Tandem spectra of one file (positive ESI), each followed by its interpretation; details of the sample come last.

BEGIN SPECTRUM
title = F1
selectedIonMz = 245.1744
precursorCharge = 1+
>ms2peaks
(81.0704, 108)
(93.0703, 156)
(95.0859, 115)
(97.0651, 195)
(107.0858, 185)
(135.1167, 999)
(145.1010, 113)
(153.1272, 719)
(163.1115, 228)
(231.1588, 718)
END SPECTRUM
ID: C13H25O4+; most likely C13H24O4 as [M+H]+. No structure assigned. Class: Fatty Acyls. (p = 1.00). It comes off at 608 s.
Structure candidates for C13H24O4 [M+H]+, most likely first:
  Dimethyl undecanedioate, COC(=O)CCCCCCCCCC(=O)OC 0.14
  12-methoxy-12-oxododecanoic acid, COC(=O)CCCCCCCCCCC(=O)O 0.04
  something else 0.82

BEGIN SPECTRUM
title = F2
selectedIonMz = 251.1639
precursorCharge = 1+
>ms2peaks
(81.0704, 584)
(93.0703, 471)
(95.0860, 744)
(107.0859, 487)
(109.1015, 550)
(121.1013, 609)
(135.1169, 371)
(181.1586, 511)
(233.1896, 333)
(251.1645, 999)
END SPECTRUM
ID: Fragment formulas: 121.1013 C9H13+, 95.0860 C7H11+, 81.0704 C6H9+. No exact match. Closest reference: 5-hydroxyculmorin, CC1(C)C(O)CCC2(C)C3C(O)CC2(C)C(O)C31 ([M+H-H2O]+ 237.1849), shifted by +13.9793 (+O -H2). Ion formula C15H23O3+. The link is tentative. It comes off at 610 s.

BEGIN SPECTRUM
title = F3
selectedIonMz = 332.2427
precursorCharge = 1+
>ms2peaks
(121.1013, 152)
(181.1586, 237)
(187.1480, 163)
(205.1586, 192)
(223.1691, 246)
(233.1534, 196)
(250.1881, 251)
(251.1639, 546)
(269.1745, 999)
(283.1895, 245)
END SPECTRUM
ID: C17H34NO5+; most likely C17H30O5 as [M+NH4]+. No structure assigned. (p = 0.98). It comes off at 611 s.

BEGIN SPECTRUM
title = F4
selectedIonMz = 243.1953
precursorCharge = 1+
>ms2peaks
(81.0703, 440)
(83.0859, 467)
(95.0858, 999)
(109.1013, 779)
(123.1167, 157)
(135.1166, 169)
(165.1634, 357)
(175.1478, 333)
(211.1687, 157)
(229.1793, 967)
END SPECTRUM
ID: Peaks explained: 109.1013 C8H13+, 95.0858 C7H11+, 83.0859 C6H11+, 81.0703 C6H9+. C14H27O3+; most likely C14H26O3 as [M+H]+. No structure assigned. (p = 0.98). It comes off at 612 s.
Structure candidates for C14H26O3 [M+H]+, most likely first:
  methyl 11-oxotridecanoate, CCC(=O)CCCCCCCCCC(=O)OC 0.14
  something else 0.86

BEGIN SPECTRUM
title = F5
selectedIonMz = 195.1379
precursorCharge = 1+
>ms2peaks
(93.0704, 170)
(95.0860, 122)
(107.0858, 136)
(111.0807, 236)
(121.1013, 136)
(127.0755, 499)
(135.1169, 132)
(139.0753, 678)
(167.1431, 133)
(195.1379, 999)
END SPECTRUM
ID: The ion is C12H19O2+. (p = 1.00). It comes off at 612 s.

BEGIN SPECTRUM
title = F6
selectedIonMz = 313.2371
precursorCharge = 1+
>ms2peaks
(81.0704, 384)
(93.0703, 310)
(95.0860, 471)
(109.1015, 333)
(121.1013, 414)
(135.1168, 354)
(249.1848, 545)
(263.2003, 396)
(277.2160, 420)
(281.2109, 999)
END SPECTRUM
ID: The ion is C18H33O4+. (p = 1.00). It comes off at 612 s.

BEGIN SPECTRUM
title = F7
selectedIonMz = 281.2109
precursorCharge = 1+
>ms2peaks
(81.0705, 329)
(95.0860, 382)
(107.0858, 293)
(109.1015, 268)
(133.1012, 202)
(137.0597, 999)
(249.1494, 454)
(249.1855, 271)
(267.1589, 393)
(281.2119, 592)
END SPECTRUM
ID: The ion is C17H29O3+. (p = 0.99). It comes off at 613 s.

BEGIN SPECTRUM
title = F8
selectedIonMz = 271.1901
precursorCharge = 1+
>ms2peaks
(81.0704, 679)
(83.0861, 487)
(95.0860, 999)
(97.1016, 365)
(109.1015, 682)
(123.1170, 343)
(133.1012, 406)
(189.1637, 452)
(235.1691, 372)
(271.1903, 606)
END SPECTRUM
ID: Peaks explained: 109.1015 C8H13+, 95.0860 C7H11+, 81.0704 C6H9+. Level 3: related to the [M+H]+ ion of Neodihydroprotolichesterinic acid, CC1C(=O)OC(CCCCCCCCCC(C)(C)C)C1C(=O)O, with -C4H8 (-56.0626 Da). Likely C15H26O4, observed as [M+H]+. Treat the relationship as a lead only. It comes off at 614 s.

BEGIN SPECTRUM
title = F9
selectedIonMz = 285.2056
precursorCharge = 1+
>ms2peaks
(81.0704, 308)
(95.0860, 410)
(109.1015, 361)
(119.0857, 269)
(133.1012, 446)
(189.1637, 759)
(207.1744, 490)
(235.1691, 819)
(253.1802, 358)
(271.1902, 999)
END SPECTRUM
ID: Main product ions: 271.1902 C15H27O4+, 235.1691 C15H23O2+, 207.1744 C14H23O+, 189.1637 C14H21+, 109.1015 C8H13+, 95.0860 C7H11+. C16H29O4+; most likely C16H28O4 as [M+H]+. No structure assigned. (p = 0.90). It comes off at 616 s.

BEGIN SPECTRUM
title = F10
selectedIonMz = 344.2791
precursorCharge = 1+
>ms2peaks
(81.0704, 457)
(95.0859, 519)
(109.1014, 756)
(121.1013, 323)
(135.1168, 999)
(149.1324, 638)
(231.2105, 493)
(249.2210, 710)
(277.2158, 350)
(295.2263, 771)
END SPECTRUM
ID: C19H38NO4+; most likely C19H34O4 as [M+NH4]+. No structure assigned. (p = 0.99). It comes off at 617 s.

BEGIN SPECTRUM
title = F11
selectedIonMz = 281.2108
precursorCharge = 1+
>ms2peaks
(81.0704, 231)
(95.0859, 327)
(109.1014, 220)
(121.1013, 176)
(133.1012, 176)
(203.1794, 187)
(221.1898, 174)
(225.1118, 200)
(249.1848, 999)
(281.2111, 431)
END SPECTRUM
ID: Fragments: 249.1848 C16H25O2+, 203.1794 C15H23+, 121.1013 C9H13+, 109.1014 C8H13+, 95.0859 C7H11+, 81.0704 C6H9+. The ion is C17H29O3+. (p = 1.00). It comes off at 619 s.

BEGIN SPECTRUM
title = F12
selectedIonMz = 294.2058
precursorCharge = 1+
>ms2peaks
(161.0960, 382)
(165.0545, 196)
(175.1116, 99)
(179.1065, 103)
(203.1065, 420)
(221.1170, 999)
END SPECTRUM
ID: The ion is C17H28NO3+. Class: Benzene and substituted derivatives. (p = 1.00). It comes off at 621 s.

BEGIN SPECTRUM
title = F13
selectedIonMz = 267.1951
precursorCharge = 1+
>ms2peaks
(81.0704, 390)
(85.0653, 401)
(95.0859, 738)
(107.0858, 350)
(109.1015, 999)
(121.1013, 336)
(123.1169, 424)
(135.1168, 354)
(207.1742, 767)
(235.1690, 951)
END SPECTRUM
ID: Assigned ions: 235.1690 C15H23O2+, 207.1742 C14H23O+, 109.1015 C8H13+. The ion is C16H27O3+. Possibly formed in the source. (p = 1.00). It comes off at 623 s.

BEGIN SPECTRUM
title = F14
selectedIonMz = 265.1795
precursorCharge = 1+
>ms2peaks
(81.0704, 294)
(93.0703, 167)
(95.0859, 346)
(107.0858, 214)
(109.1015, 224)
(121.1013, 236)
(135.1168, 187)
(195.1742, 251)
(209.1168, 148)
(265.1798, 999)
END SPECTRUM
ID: Assigned ions: 195.1742 C13H23O+, 121.1013 C9H13+, 95.0859 C7H11+, 81.0704 C6H9+. The ion is C16H25O3+. (p = 0.99). It comes off at 624 s.

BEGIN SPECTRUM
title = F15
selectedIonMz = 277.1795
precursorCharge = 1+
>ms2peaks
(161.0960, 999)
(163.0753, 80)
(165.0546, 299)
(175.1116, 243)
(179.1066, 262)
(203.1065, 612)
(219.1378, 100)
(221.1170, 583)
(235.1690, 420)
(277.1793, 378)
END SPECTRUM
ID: The ion is C17H25O3+. (p = 1.00). It comes off at 626 s.
Structure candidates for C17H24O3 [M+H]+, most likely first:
  CC(C)(C)C1=CC(=CC(=O)CO)C=C(C(C)(C)C)C1=O 0.10
  something else 0.90

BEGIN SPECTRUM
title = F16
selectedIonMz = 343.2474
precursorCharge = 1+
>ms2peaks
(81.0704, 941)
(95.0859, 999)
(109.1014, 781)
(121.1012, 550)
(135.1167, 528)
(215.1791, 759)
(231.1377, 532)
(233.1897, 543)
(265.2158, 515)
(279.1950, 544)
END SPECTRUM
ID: C19H35O5+; most likely C19H34O5 as [M+H]+. No structure assigned. Class: Fatty Acyls. (p = 0.94). It comes off at 627 s.

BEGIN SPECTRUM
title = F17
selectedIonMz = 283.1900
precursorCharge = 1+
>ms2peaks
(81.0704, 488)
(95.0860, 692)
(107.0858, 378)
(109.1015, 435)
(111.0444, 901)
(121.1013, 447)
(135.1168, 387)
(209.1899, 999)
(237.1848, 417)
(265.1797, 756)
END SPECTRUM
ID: Peaks explained: 265.1797 C16H25O3+, 209.1899 C14H25O+, 111.0444 C6H7O2+, 95.0860 C7H11+. The ion is C16H27O4+. (p = 1.00). It comes off at 629 s.

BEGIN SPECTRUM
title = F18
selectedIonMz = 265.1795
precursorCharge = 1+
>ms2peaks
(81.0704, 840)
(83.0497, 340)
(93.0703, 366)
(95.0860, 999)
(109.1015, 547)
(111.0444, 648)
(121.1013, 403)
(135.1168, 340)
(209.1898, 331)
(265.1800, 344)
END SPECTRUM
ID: Assigned ions: 111.0444 C6H7O2+, 109.1015 C8H13+, 95.0860 C7H11+, 81.0704 C6H9+. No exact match. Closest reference: b-Caryophyllene oxide, C=C1CCC2OC2(C)CCC2C1CC2(C)C ([M+H]+ 221.1900), shifted by +43.9898 (+CO2). That gives C16H24O3 ([M+H]+). Most simply a carboxyl group added, position undetermined. The scaffold is a hypothesis. Co-elutes with F17, which gives this ion as a fragment: possibly formed in the source. It comes off at 630 s.

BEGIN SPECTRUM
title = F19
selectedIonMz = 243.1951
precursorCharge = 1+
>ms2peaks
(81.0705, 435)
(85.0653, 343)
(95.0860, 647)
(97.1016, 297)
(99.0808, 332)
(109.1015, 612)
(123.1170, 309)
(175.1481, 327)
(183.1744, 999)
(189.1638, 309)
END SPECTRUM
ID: Fragments: 183.1744 C12H23O+, 109.1015 C8H13+, 95.0860 C7H11+, 81.0705 C6H9+. The ion is C14H27O3+. (p = 0.99). It comes off at 632 s.

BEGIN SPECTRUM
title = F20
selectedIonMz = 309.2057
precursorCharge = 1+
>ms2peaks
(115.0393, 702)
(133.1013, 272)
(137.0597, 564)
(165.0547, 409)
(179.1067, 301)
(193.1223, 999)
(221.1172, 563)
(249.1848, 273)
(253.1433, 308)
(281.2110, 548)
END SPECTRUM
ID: The ion is C18H29O4+. (p = 1.00). It comes off at 633 s.

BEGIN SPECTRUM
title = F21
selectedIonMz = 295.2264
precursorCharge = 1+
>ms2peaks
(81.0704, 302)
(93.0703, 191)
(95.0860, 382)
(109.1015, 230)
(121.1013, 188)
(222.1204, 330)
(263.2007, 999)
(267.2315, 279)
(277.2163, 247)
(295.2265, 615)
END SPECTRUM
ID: Fragment formulas: 277.2163 C18H29O2+, 263.2007 C17H27O2+, 95.0860 C7H11+, 81.0704 C6H9+. The ion is C18H31O3+. (p = 1.00). It comes off at 634 s.

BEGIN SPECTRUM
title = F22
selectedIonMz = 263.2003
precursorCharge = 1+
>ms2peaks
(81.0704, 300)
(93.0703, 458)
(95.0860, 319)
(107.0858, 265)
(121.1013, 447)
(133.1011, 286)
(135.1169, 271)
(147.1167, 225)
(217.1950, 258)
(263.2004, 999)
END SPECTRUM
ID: The ion is C17H27O2+. (p = 1.00). It comes off at 640 s.

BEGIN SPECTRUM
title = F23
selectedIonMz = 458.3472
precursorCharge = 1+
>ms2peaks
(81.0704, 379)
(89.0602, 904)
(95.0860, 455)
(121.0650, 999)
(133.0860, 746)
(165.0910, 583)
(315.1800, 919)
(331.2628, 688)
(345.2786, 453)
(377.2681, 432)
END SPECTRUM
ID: C25H48NO6+; most likely C25H44O6 as [M+NH4]+. No structure assigned. (p = 0.93). It comes off at 642 s.
Structure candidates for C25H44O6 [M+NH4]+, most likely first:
  CCCCCCC(C)(C)c1ccc(OCCOCCOCCOCCOCCO)cc1 0.15
  CCCCCCCCCc1ccc(OCCOCCOCCOCCOCCO)cc1 0.12
  something else 0.73

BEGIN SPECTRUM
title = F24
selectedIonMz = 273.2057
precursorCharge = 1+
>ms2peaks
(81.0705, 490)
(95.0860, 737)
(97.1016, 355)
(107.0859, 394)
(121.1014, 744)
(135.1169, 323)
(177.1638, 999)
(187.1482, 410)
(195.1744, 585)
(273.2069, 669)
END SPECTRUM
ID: The ion is C15H29O4+. Class: Fatty Acyls. (p = 1.00). It comes off at 650 s.

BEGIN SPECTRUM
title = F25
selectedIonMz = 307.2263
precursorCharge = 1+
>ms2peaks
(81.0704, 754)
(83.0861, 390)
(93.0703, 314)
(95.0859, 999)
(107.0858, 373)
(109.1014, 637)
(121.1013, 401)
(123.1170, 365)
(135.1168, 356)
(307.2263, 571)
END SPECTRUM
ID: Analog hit: FA 18:2;O | [M+H-H2O]+ | delta +27.9949 | +CO. Ion formula C19H31O3+. The scaffold is a hypothesis. It comes off at 656 s.

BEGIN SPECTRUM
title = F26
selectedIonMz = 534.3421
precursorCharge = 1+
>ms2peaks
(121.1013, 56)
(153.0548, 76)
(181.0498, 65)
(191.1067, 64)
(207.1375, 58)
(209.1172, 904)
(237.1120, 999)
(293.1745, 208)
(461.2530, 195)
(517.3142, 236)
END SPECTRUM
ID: Assigned ions: 237.1120 C13H17O4+, 209.1172 C12H17O3+, 207.1375 C13H19O2+, 191.1067 C12H15O2+, 181.0498 C9H9O4+, 153.0548 C8H9O3+. C30H48NO7+; most likely C30H44O7 as [M+NH4]+. No structure assigned. (p = 0.91). It comes off at 664 s.

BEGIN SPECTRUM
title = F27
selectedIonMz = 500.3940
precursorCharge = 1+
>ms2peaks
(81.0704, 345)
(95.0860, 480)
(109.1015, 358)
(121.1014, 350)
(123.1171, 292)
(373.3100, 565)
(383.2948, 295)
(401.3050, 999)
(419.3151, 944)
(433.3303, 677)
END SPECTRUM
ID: C28H54NO6+; most likely C28H50O6 as [M+NH4]+. No structure assigned. (p = 0.99). It comes off at 671 s.

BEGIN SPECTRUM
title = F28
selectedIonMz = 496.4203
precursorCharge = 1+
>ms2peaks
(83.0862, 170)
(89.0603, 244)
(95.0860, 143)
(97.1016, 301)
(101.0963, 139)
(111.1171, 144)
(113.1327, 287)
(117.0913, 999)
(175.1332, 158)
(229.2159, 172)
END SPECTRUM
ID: Assigned ions: 117.0913 C6H13O2+, 97.1016 C7H13+. C26H58NO7+; most likely C26H54O7 as [M+NH4]+. No structure assigned. Class: Organooxygen compounds. (p = 0.93). It comes off at 671 s.
Structure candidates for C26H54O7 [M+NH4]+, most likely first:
  CCCCCCCCOCC(C)OCC(C)OCC(C)OCC(C)OCC(C)OCC(C)O (in silico) 0.14
  CCCCCCCCOC(C)COC(C)COC(C)COC(C)COC(C)COC(C)CO 0.07
  something else 0.79

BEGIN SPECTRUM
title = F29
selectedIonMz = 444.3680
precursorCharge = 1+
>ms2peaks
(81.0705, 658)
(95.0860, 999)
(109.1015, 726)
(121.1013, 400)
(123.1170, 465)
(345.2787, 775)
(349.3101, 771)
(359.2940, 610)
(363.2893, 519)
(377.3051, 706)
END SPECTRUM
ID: C25H50NO5+; most likely C25H46O5 as [M+NH4]+. No structure assigned. Class: Fatty Acyls. (p = 0.98). It comes off at 672 s.

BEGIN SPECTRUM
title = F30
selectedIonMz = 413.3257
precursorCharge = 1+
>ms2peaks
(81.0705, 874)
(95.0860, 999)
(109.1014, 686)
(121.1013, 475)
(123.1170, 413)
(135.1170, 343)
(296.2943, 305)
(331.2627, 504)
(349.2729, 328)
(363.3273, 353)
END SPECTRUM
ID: Peaks explained: 95.0860 C7H11+, 81.0705 C6H9+. C24H45O5+; most likely C24H44O5 as [M+H]+. No structure assigned. (p = 0.73). It comes off at 673 s.

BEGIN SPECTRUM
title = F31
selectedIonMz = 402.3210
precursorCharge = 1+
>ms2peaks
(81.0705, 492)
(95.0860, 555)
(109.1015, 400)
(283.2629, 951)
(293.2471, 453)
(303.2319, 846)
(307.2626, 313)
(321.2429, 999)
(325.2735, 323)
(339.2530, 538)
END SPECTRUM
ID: C22H44NO5+; most likely C22H40O5 as [M+NH4]+. No structure assigned. (p = 0.95). It comes off at 673 s.

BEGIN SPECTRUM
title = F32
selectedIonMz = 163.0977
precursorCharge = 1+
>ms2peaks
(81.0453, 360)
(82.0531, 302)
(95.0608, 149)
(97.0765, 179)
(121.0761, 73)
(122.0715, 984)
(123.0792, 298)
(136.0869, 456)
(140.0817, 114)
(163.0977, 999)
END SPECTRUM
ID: Main product ions: 136.0869 C7H10N3+, 122.0715 C6H8N3+, 97.0765 C5H9N2+, 81.0453 C4H5N2+. The ion is C8H11N4+. (p = 1.00). It comes off at 674 s.

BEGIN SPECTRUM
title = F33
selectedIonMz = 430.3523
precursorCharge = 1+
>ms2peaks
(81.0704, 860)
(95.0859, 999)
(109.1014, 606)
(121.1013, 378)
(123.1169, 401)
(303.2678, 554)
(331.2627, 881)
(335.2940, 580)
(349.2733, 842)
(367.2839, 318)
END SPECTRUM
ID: C24H48NO5+; most likely C24H44O5 as [M+NH4]+. No structure assigned. (p = 0.98). It comes off at 675 s.

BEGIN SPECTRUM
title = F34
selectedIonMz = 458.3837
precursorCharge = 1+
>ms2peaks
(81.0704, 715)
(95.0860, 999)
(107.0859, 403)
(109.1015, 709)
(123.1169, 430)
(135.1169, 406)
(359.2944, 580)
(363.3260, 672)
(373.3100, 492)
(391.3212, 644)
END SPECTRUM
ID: C26H52NO5+; most likely C26H48O5 as [M+NH4]+. No structure assigned. (p = 0.96). It comes off at 678 s.

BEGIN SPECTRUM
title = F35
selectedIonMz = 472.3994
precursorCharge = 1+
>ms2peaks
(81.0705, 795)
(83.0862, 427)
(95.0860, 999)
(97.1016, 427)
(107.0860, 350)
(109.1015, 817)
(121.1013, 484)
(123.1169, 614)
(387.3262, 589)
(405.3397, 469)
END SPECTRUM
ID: C27H54NO5+; most likely C27H50O5 as [M+NH4]+. No structure assigned. (p = 0.95). It comes off at 680 s.

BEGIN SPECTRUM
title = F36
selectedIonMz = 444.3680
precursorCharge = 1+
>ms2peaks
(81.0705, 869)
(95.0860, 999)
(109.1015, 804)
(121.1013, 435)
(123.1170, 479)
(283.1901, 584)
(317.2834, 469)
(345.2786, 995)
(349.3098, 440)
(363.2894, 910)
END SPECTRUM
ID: C25H50NO5+; most likely C25H46O5 as [M+NH4]+. No structure assigned. Class: Fatty Acyls. (p = 0.97). It comes off at 684 s.

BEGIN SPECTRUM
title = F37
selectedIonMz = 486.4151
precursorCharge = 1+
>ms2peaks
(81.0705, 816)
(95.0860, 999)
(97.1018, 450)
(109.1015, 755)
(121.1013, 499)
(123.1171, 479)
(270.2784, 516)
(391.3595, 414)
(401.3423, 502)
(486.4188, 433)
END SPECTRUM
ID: Fragments: 95.0860 C7H11+, 81.0705 C6H9+. The ion is C28H56NO5+. (p = 0.97). It comes off at 685 s.

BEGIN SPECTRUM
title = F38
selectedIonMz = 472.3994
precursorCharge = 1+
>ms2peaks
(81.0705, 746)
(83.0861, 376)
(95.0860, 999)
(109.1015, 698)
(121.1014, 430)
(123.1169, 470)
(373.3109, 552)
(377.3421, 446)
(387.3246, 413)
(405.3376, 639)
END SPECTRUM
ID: C27H54NO5+; most likely C27H50O5 as [M+NH4]+. No structure assigned. (p = 0.98). It comes off at 686 s.

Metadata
Source given for the study: environmental samples
MS platform: Q Exactive
Study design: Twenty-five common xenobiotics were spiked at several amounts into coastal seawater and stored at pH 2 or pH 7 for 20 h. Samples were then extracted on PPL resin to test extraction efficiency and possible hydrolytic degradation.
This injection: dose: 0 ng; setting: coastal seawater pier; material: seawater extracted on PPL resin; time: 20 h; storage ph: 2; treatment: xenobiotic mix spike
Dataset: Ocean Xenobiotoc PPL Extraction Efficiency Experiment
Tags: DOM, Xenobiotics, PPL Solid Phase Extraction, Extraction Efficiency, Non-Targeted Screening
